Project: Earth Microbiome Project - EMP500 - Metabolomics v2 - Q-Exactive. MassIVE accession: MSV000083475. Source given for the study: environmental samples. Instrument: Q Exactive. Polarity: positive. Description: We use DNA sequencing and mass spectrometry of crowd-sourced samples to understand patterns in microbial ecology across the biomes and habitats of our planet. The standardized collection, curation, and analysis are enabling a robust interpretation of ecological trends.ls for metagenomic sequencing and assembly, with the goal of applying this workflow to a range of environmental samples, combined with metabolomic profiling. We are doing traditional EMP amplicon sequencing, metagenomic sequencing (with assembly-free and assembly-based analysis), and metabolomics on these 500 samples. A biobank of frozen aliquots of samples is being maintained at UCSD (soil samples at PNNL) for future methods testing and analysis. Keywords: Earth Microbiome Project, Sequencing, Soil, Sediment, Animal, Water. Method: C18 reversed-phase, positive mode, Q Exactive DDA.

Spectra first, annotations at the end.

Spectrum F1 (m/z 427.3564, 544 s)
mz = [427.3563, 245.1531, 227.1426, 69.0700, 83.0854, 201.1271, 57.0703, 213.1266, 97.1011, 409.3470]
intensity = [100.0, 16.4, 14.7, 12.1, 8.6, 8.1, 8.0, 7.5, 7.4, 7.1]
annotation = ["C29H47O2+ (precursor)", "C16H21O2+", "C16H19O+", "C5H9+", "C6H11+", "C14H17O+", "C4H9+", "C15H17O+", "C7H13+", "C29H45O+ (loss of H2O)"]
Spectrum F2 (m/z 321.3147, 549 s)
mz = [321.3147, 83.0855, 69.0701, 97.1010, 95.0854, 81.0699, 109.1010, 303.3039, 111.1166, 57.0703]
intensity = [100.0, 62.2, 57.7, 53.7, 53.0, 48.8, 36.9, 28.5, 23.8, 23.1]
annotation = ["C22H41O+ (precursor)", "C6H11+", "C5H9+", "C7H13+", "C7H11+", "C6H9+", "C8H13+", "C22H39+ (loss of H2O)", "C8H15+", "C4H9+"]
Spectrum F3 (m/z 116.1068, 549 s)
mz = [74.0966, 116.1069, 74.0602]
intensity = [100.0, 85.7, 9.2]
annotation = ["C4H12N+ (loss of C2H2O)", "C6H14NO+ (precursor)", "C3H8NO+ (loss of C3H6)"]

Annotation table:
F1 (427.3564): Composition C29H47O2+; not identified further.
F2 (321.3147): Composition C22H41O+; not identified further. Likely class: Fatty Acyls.
F3 (116.1068): Composition C6H14NO+; not identified further. Likely class: Carboxylic acids and derivatives.
